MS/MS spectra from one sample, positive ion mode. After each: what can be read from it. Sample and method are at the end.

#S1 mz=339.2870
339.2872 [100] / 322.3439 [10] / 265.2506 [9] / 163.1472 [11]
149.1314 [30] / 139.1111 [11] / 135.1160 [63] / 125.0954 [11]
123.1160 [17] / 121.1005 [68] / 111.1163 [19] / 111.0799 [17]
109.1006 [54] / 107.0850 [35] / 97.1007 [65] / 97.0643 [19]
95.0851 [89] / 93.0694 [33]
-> Composition C21H39O3+; not identified further. Retention time: 38.8 min.
Peak formulas, by exact mass: m/z 339.2872 precursor | m/z 265.2506 C18H33O+ loss of C3H6O2 | m/z 163.1472 C12H19+ loss of C9H20O3 | m/z 149.1314 C11H17+ loss of C10H22O3 | m/z 139.1111 C9H15O+ | m/z 135.1160 C10H15+ | m/z 125.0954 C8H13O+ | m/z 123.1160 C9H15+ | m/z 121.1005 C9H13+ | m/z 111.1163 C8H15+ | m/z 111.0799 C7H11O+ | m/z 109.1006 C8H13+ | m/z 107.0850 C8H11+ | m/z 97.1007 C7H13+ | m/z 97.0643 C6H9O+ | m/z 95.0851 C7H11+ | m/z 93.0694 C7H9+

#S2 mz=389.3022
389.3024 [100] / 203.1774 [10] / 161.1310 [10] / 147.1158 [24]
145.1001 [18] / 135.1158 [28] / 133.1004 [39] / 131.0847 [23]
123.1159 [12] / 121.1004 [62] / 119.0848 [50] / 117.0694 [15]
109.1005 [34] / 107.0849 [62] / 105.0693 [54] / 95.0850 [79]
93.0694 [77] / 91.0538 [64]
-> Composition C25H41O3+; not identified further. Retention time: 39.2 min.
Peak formulas, by exact mass: m/z 389.3024 precursor | m/z 203.1774 C15H23+ loss of C10H18O3 | m/z 161.1310 C12H17+ | m/z 147.1158 C11H15+ | m/z 145.1001 C11H13+ | m/z 135.1158 C10H15+ | m/z 133.1004 C10H13+ | m/z 131.0847 C10H11+ | m/z 123.1159 C9H15+ | m/z 121.1004 C9H13+ | m/z 119.0848 C9H11+ | m/z 117.0694 C9H9+ | m/z 109.1005 C8H13+ | m/z 107.0849 C8H11+ | m/z 105.0693 C8H9+ | m/z 95.0850 C7H11+ | m/z 93.0694 C7H9+ | m/z 91.0538 C7H7+

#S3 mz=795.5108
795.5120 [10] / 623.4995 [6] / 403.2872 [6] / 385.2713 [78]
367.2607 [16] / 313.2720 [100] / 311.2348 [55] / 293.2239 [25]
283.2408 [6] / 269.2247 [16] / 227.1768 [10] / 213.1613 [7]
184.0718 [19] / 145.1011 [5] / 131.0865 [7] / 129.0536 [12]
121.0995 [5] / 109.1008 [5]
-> Ion C44H76O10P+, likely [M+H]+ of C44H75O10P; structure open. Class: Glycerophospholipids. Retention time: 39.3 min.
Peak formulas, by exact mass: m/z 795.5120 precursor | m/z 385.2713 C25H37O3+ | m/z 367.2607 C25H35O2+ | m/z 313.2720 C19H37O3+ | m/z 311.2348 C22H31O+ | m/z 293.2239 C22H29+ | m/z 283.2408 C21H31+ | m/z 269.2247 C20H29+ | m/z 184.0718 C9H12O4+• | m/z 145.1011 C11H13+ | m/z 129.0536 C6H9O3+ | m/z 109.1008 C8H13+

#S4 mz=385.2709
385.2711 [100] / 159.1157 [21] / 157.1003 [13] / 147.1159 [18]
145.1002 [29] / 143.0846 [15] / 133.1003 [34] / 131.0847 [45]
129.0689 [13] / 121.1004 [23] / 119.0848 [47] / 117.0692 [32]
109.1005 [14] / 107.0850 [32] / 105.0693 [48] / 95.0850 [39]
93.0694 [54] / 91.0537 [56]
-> Composition C25H37O3+; not identified further. Retention time: 39.5 min.
Peak formulas, by exact mass: m/z 385.2711 precursor | m/z 159.1157 C12H15+ | m/z 157.1003 C12H13+ | m/z 147.1159 C11H15+ | m/z 145.1002 C11H13+ | m/z 143.0846 C11H11+ | m/z 133.1003 C10H13+ | m/z 131.0847 C10H11+ | m/z 129.0689 C10H9+ | m/z 121.1004 C9H13+ | m/z 119.0848 C9H11+ | m/z 117.0692 C9H9+ | m/z 109.1005 C8H13+ | m/z 107.0850 C8H11+ | m/z 105.0693 C8H9+ | m/z 95.0850 C7H11+ | m/z 93.0694 C7H9+ | m/z 91.0537 C7H7+

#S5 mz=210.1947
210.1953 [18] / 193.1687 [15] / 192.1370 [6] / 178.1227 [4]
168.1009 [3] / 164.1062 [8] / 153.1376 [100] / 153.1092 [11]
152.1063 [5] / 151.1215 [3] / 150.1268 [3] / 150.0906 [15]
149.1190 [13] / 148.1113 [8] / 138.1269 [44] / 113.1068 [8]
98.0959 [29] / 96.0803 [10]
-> Ion C12H24N3+, likely [M+H]+ of C12H23N3; structure open. Retention time: 39.5 min.
Peak formulas, by exact mass: m/z 210.1953 precursor | m/z 193.1687 C12H21N2+ loss of NH3 | m/z 153.1376 C9H17N2+ loss of C3H7N | m/z 149.1190 C10H15N+• | m/z 138.1269 C9H16N+ loss of C3H8N2 | m/z 113.1068 C6H13N2+ loss of C6H11N | m/z 98.0959 C6H12N+ loss of C6H12N2 | m/z 96.0803 C6H10N+ loss of C6H14N2

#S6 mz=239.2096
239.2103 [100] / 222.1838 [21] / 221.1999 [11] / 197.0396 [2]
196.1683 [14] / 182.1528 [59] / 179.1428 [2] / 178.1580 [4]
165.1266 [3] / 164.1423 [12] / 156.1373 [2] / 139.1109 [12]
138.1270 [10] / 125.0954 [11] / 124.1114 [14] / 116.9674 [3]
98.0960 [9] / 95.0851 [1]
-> Ion C14H27N2O+, likely [M+H]+ of C14H26N2O; structure open. Retention time: 39.6 min.
Peak formulas, by exact mass: m/z 239.2103 precursor | m/z 222.1838 C14H24NO+ loss of NH3 | m/z 221.1999 C14H25N2+ loss of H2O | m/z 196.1683 C12H22NO+ loss of C2H5N | m/z 182.1528 C11H20NO+ loss of C3H7N | m/z 178.1580 C12H20N+ loss of C2H7NO | m/z 165.1266 C11H17O+ loss of C3H10N2 | m/z 164.1423 C11H18N+ loss of C3H9NO | m/z 139.1109 C9H15O+ loss of C5H12N2 | m/z 138.1270 C9H16N+ loss of C5H11NO | m/z 125.0954 C8H13O+ loss of C6H14N2 | m/z 124.1114 C8H14N+ loss of C6H13NO | m/z 98.0960 C6H12N+ loss of C8H15NO

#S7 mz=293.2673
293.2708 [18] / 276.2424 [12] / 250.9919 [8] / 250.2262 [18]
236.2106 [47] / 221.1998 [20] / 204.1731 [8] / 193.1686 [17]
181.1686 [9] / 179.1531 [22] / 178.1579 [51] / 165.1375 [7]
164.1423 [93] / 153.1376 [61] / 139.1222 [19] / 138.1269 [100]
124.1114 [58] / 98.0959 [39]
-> Ion C17H33N4+, likely [M+H]+ of C17H32N4; structure open. Retention time: 39.6 min.
Peak formulas, by exact mass: m/z 293.2708 precursor | m/z 276.2424 C17H30N3+ loss of NH3 | m/z 250.2262 C15H28N3+ loss of C2H5N | m/z 236.2106 C14H26N3+ loss of C3H7N | m/z 221.1998 C14H25N2+ loss of C3H8N2 | m/z 204.1731 C14H22N+ loss of C3H11N3 | m/z 193.1686 C12H21N2+ loss of C5H12N2 | m/z 181.1686 C11H21N2+ loss of C6H12N2 | m/z 179.1531 C11H19N2+ loss of C6H14N2 | m/z 178.1579 C12H20N+ loss of C5H13N3 | m/z 165.1375 C10H17N2+ loss of C7H16N2 | m/z 164.1423 C11H18N+ loss of C6H15N3 | m/z 153.1376 C9H17N2+ loss of C8H16N2 | m/z 139.1222 C8H15N2+ loss of C9H18N2 | m/z 138.1269 C9H16N+ loss of C8H17N3 | m/z 124.1114 C8H14N+ loss of C9H19N3 | m/z 98.0959 C6H12N+ loss of C11H21N3

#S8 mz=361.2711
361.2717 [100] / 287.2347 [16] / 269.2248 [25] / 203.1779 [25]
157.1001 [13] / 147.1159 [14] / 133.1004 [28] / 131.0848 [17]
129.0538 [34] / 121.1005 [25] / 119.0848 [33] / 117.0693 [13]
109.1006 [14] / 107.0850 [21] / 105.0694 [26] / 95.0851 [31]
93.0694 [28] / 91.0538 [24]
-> Composition C23H37O3+; not identified further. Retention time: 39.9 min.
Peak formulas, by exact mass: m/z 361.2717 precursor | m/z 287.2347 C20H31O+ loss of C3H6O2 | m/z 269.2248 C20H29+ loss of C3H8O3 | m/z 203.1779 C15H23+ loss of C8H14O3 | m/z 157.1001 C12H13+ | m/z 147.1159 C11H15+ | m/z 133.1004 C10H13+ | m/z 131.0848 C10H11+ | m/z 129.0538 C6H9O3+ | m/z 121.1005 C9H13+ | m/z 119.0848 C9H11+ | m/z 117.0693 C9H9+ | m/z 109.1006 C8H13+ | m/z 107.0850 C8H11+ | m/z 105.0694 C8H9+ | m/z 95.0851 C7H11+ | m/z 93.0694 C7H9+ | m/z 91.0538 C7H7+

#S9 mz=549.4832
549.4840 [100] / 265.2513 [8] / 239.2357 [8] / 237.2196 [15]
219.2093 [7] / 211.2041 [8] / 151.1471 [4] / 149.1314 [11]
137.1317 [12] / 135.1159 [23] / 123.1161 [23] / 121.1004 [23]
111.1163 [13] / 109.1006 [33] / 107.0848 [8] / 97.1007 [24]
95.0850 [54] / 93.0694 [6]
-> Composition C35H65O4+; not identified further. Class: Glycerolipids. Retention time: 40.0 min.
Peak formulas, by exact mass: m/z 549.4840 precursor | m/z 265.2513 C18H33O+ | m/z 239.2357 C16H31O+ | m/z 237.2196 C16H29O+ | m/z 219.2093 C16H27+ | m/z 211.2041 C14H27O+ | m/z 151.1471 C11H19+ | m/z 149.1314 C11H17+ | m/z 137.1317 C10H17+ | m/z 135.1159 C10H15+ | m/z 123.1161 C9H15+ | m/z 121.1004 C9H13+ | m/z 111.1163 C8H15+ | m/z 109.1006 C8H13+ | m/z 107.0848 C8H11+ | m/z 97.1007 C7H13+ | m/z 95.0850 C7H11+ | m/z 93.0694 C7H9+

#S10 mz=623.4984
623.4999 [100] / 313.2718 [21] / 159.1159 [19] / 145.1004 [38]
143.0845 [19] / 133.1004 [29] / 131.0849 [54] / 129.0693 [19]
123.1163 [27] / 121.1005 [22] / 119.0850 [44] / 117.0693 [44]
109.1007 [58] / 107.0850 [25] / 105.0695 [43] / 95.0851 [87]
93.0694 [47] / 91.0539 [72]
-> Ion C41H67O4+, likely [M+H-H2O]+ of C41H68O5; structure open. Class: Glycerolipids. Retention time: 40.4 min.
Peak formulas, by exact mass: m/z 623.4999 precursor | m/z 313.2718 C19H37O3+ | m/z 159.1159 C12H15+ | m/z 145.1004 C11H13+ | m/z 143.0845 C11H11+ | m/z 133.1004 C10H13+ | m/z 131.0849 C10H11+ | m/z 129.0693 C10H9+ | m/z 123.1163 C9H15+ | m/z 121.1005 C9H13+ | m/z 119.0850 C9H11+ | m/z 117.0693 C9H9+ | m/z 109.1007 C8H13+ | m/z 107.0850 C8H11+ | m/z 105.0695 C8H9+ | m/z 95.0851 C7H11+ | m/z 93.0694 C7H9+ | m/z 91.0539 C7H7+

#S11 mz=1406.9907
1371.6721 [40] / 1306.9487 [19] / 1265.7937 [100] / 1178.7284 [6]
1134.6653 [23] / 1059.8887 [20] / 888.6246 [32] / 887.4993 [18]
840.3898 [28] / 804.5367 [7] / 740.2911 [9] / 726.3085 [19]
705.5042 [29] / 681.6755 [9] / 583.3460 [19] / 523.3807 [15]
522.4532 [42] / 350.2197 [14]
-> No annotation. Retention time: 40.8 min.

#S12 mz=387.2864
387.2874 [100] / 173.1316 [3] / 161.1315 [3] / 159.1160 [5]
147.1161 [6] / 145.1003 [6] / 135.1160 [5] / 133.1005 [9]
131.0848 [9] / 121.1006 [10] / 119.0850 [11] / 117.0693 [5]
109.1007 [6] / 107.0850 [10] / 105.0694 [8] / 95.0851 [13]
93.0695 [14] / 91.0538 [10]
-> Composition C25H39O3+; not identified further. Retention time: 40.9 min.
Peak formulas, by exact mass: m/z 387.2874 precursor | m/z 173.1316 C13H17+ | m/z 161.1315 C12H17+ | m/z 159.1160 C12H15+ | m/z 147.1161 C11H15+ | m/z 145.1003 C11H13+ | m/z 135.1160 C10H15+ | m/z 133.1005 C10H13+ | m/z 131.0848 C10H11+ | m/z 121.1006 C9H13+ | m/z 119.0850 C9H11+ | m/z 117.0693 C9H9+ | m/z 109.1007 C8H13+ | m/z 107.0850 C8H11+ | m/z 105.0694 C8H9+ | m/z 95.0851 C7H11+ | m/z 93.0695 C7H9+ | m/z 91.0538 C7H7+

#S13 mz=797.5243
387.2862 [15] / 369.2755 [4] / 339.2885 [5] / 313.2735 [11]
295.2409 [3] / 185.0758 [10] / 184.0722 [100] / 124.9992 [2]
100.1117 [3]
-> Unassigned. Retention time: 40.9 min.

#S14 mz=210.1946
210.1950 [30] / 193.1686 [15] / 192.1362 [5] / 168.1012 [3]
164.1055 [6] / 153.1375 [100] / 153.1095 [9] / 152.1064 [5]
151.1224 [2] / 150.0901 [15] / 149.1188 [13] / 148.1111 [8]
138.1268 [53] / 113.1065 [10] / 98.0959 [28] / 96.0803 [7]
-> Ion C12H24N3+, likely [M+H]+ of C12H23N3; structure open. Retention time: 40.9 min.
Peak formulas, by exact mass: m/z 210.1950 precursor | m/z 193.1686 C12H21N2+ loss of NH3 | m/z 153.1375 C9H17N2+ loss of C3H7N | m/z 149.1188 C10H15N+• | m/z 138.1268 C9H16N+ loss of C3H8N2 | m/z 113.1065 C6H13N2+ loss of C6H11N | m/z 98.0959 C6H12N+ loss of C6H12N2 | m/z 96.0803 C6H10N+ loss of C6H14N2

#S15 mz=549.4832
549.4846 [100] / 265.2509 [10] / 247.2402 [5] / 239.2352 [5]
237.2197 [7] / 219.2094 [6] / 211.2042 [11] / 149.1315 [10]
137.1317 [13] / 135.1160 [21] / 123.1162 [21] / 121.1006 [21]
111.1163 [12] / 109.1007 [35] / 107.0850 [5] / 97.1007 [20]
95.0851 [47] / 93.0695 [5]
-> Composition C35H65O4+; not identified further. Retention time: 41.0 min.
Peak formulas, by exact mass: m/z 549.4846 precursor | m/z 265.2509 C18H33O+ | m/z 247.2402 C18H31+ | m/z 239.2352 C16H31O+ | m/z 237.2197 C16H29O+ | m/z 219.2094 C16H27+ | m/z 211.2042 C14H27O+ | m/z 149.1315 C11H17+ | m/z 137.1317 C10H17+ | m/z 135.1160 C10H15+ | m/z 123.1162 C9H15+ | m/z 121.1006 C9H13+ | m/z 111.1163 C8H15+ | m/z 109.1007 C8H13+ | m/z 107.0850 C8H11+ | m/z 97.1007 C7H13+ | m/z 95.0851 C7H11+ | m/z 93.0695 C7H9+

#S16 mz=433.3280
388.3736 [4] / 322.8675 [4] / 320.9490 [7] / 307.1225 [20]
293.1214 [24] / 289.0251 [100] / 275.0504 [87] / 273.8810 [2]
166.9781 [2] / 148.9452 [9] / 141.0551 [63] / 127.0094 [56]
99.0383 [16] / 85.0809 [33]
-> Unknown. Retention time: 41.0 min.

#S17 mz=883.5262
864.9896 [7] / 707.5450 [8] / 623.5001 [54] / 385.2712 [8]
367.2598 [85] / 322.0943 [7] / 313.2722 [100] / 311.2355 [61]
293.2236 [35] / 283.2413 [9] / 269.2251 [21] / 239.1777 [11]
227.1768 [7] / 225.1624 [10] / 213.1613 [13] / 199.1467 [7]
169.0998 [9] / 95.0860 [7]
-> Lipid PI 38:6 (C47H79O13P, [M+H]+); chains and positions are not fixed. Retention time: 41.0 min.
Peak formulas, by exact mass: m/z 385.2712 C25H37O3+ | m/z 313.2722 C19H37O3+ | m/z 311.2355 C22H31O+ | m/z 283.2413 C21H31+ | m/z 269.2251 C20H29+ | m/z 239.1777 C18H23+ | m/z 225.1624 C17H21+ | m/z 199.1467 C15H19+ | m/z 169.0998 C13H13+

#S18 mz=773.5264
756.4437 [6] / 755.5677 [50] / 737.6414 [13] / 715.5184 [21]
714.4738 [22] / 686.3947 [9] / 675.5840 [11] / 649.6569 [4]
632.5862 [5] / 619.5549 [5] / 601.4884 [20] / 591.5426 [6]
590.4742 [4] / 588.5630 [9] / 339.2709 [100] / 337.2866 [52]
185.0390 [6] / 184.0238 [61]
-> Unassigned. Retention time: 41.1 min.

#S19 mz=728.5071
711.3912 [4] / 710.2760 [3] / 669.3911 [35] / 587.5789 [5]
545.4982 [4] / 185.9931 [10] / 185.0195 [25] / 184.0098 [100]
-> No annotation. Retention time: 41.3 min.

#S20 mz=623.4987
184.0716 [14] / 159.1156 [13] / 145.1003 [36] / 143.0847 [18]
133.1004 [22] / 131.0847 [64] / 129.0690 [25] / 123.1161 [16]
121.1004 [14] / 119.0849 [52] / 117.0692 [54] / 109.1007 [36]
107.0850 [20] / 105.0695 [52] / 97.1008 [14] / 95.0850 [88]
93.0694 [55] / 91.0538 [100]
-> Ion C41H67O4+, likely [M+H-H2O]+ of C41H68O5; structure open. Class: Glycerolipids. Retention time: 41.5 min.
Peak formulas, by exact mass: m/z 184.0716 C9H12O4+• | m/z 159.1156 C12H15+ | m/z 145.1003 C11H13+ | m/z 143.0847 C11H11+ | m/z 133.1004 C10H13+ | m/z 131.0847 C10H11+ | m/z 129.0690 C10H9+ | m/z 123.1161 C9H15+ | m/z 121.1004 C9H13+ | m/z 119.0849 C9H11+ | m/z 117.0692 C9H9+ | m/z 109.1007 C8H13+ | m/z 107.0850 C8H11+ | m/z 105.0695 C8H9+ | m/z 97.1008 C7H13+ | m/z 95.0850 C7H11+ | m/z 93.0694 C7H9+ | m/z 91.0538 C7H7+

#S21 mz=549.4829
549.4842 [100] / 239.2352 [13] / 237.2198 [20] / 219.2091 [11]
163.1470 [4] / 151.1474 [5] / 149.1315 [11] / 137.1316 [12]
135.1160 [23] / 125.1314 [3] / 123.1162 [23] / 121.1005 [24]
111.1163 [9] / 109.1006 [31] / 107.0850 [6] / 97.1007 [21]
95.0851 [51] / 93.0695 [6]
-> Composition C35H65O4+; not identified further. Class: Glycerolipids. Retention time: 41.9 min.
Peak formulas, by exact mass: m/z 549.4842 precursor | m/z 239.2352 C16H31O+ | m/z 237.2198 C16H29O+ | m/z 219.2091 C16H27+ | m/z 163.1470 C12H19+ | m/z 151.1474 C11H19+ | m/z 149.1315 C11H17+ | m/z 137.1316 C10H17+ | m/z 135.1160 C10H15+ | m/z 125.1314 C9H17+ | m/z 123.1162 C9H15+ | m/z 121.1005 C9H13+ | m/z 111.1163 C8H15+ | m/z 109.1006 C8H13+ | m/z 107.0850 C8H11+ | m/z 97.1007 C7H13+ | m/z 95.0851 C7H11+ | m/z 93.0695 C7H9+

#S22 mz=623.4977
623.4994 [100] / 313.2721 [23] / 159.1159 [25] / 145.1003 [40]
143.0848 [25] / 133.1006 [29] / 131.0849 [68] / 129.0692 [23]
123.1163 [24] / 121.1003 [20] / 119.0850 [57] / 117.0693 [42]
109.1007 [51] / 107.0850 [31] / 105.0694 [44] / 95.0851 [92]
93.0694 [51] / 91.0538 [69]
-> Ion C41H67O4+, likely [M+H-H2O]+ of C41H68O5; structure open. Class: Glycerolipids. Retention time: 42.5 min.
Peak formulas, by exact mass: m/z 623.4994 precursor | m/z 313.2721 C19H37O3+ | m/z 159.1159 C12H15+ | m/z 145.1003 C11H13+ | m/z 143.0848 C11H11+ | m/z 133.1006 C10H13+ | m/z 131.0849 C10H11+ | m/z 129.0692 C10H9+ | m/z 123.1163 C9H15+ | m/z 121.1003 C9H13+ | m/z 119.0850 C9H11+ | m/z 117.0693 C9H9+ | m/z 109.1007 C8H13+ | m/z 107.0850 C8H11+ | m/z 105.0694 C8H9+ | m/z 95.0851 C7H11+ | m/z 93.0694 C7H9+ | m/z 91.0538 C7H7+

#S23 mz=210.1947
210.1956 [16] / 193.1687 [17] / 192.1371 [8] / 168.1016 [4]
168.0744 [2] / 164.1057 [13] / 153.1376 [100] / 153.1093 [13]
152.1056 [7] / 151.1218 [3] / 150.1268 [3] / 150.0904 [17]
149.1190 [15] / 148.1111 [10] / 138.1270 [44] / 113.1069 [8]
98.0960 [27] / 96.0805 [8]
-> Ion C12H24N3+, likely [M+H]+ of C12H23N3; structure open. Retention time: 42.8 min.
Peak formulas, by exact mass: m/z 210.1956 precursor | m/z 193.1687 C12H21N2+ loss of NH3 | m/z 153.1376 C9H17N2+ loss of C3H7N | m/z 149.1190 C10H15N+• | m/z 138.1270 C9H16N+ loss of C3H8N2 | m/z 113.1069 C6H13N2+ loss of C6H11N | m/z 98.0960 C6H12N+ loss of C6H12N2 | m/z 96.0805 C6H10N+ loss of C6H14N2

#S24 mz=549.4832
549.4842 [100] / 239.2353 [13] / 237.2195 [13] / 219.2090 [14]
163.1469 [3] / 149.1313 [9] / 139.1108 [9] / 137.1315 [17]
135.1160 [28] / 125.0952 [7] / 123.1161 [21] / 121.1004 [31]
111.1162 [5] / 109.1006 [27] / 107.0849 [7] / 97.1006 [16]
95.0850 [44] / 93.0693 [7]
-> Composition C35H65O4+; not identified further. Class: Glycerolipids. Retention time: 43.0 min.
Peak formulas, by exact mass: m/z 549.4842 precursor | m/z 239.2353 C16H31O+ | m/z 237.2195 C16H29O+ | m/z 219.2090 C16H27+ | m/z 163.1469 C12H19+ | m/z 149.1313 C11H17+ | m/z 139.1108 C9H15O+ | m/z 137.1315 C10H17+ | m/z 135.1160 C10H15+ | m/z 125.0952 C8H13O+ | m/z 123.1161 C9H15+ | m/z 121.1004 C9H13+ | m/z 111.1162 C8H15+ | m/z 109.1006 C8H13+ | m/z 107.0849 C8H11+ | m/z 97.1006 C7H13+ | m/z 95.0850 C7H11+ | m/z 93.0693 C7H9+

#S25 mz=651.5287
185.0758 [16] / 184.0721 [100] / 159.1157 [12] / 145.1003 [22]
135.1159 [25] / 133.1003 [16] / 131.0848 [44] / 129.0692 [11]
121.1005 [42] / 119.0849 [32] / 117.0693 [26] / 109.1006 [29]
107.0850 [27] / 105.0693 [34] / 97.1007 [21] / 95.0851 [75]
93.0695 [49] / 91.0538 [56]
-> Precursor ion composition C43H71O4+; no structure assigned. Retention time: 43.5 min.
Peak formulas, by exact mass: m/z 184.0721 C9H12O4+• | m/z 159.1157 C12H15+ | m/z 145.1003 C11H13+ | m/z 135.1159 C10H15+ | m/z 133.1003 C10H13+ | m/z 131.0848 C10H11+ | m/z 129.0692 C10H9+ | m/z 121.1005 C9H13+ | m/z 119.0849 C9H11+ | m/z 117.0693 C9H9+ | m/z 109.1006 C8H13+ | m/z 107.0850 C8H11+ | m/z 105.0693 C8H9+ | m/z 97.1007 C7H13+ | m/z 95.0851 C7H11+ | m/z 93.0695 C7H9+ | m/z 91.0538 C7H7+

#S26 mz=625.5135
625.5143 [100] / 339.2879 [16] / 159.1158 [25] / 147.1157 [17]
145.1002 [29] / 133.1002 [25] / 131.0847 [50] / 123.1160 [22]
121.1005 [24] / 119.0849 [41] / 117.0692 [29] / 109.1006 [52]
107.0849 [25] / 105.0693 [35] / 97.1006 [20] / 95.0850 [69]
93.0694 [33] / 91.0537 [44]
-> Composition C41H69O4+; not identified further. Class: Glycerolipids. Retention time: 43.9 min.
Peak formulas, by exact mass: m/z 625.5143 precursor | m/z 339.2879 C21H39O3+ | m/z 159.1158 C12H15+ | m/z 147.1157 C11H15+ | m/z 145.1002 C11H13+ | m/z 133.1002 C10H13+ | m/z 131.0847 C10H11+ | m/z 123.1160 C9H15+ | m/z 121.1005 C9H13+ | m/z 119.0849 C9H11+ | m/z 117.0692 C9H9+ | m/z 109.1006 C8H13+ | m/z 107.0849 C8H11+ | m/z 105.0693 C8H9+ | m/z 97.1006 C7H13+ | m/z 95.0850 C7H11+ | m/z 93.0694 C7H9+ | m/z 91.0537 C7H7+

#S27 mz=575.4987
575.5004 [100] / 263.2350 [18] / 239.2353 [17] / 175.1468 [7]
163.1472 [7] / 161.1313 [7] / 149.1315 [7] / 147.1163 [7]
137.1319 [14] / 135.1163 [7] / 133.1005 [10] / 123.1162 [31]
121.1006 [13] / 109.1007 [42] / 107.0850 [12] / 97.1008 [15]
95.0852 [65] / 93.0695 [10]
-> Composition C37H67O4+; not identified further. Class: Glycerolipids. Retention time: 44.4 min.
Peak formulas, by exact mass: m/z 575.5004 precursor | m/z 263.2350 C18H31O+ | m/z 239.2353 C16H31O+ | m/z 175.1468 C13H19+ | m/z 163.1472 C12H19+ | m/z 161.1313 C12H17+ | m/z 149.1315 C11H17+ | m/z 147.1163 C11H15+ | m/z 137.1319 C10H17+ | m/z 135.1163 C10H15+ | m/z 133.1005 C10H13+ | m/z 123.1162 C9H15+ | m/z 121.1006 C9H13+ | m/z 109.1007 C8H13+ | m/z 107.0850 C8H11+ | m/z 97.1008 C7H13+ | m/z 95.0852 C7H11+ | m/z 93.0695 C7H9+

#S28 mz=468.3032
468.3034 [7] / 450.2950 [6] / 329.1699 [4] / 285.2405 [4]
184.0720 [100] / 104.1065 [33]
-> lysophosphatidylcholine; LPC 14:0; C22H46NO7P; [M+H]+. Retention time: 44.6 min.
Peak formulas, by exact mass: m/z 468.3034 precursor | m/z 450.2950 C22H45NO6P+ loss of H2O | m/z 329.1699 C13H30O7P+ loss of C9H17N | m/z 184.0720 C5H15NO4P+ | m/z 104.1065 C5H14NO+

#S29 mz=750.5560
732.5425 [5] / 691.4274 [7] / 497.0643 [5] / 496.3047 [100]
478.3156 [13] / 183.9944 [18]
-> Unassigned. Retention time: 44.8 min.

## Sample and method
Source: Mus musculus
Study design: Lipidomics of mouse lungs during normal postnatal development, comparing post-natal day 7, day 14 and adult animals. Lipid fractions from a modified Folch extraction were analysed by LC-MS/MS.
Method: LC-MS/MS lipidomics, HSS T3 column, Velos Orbitrap, positive mode
Material: lung
Strain: C57BL/6J
Project: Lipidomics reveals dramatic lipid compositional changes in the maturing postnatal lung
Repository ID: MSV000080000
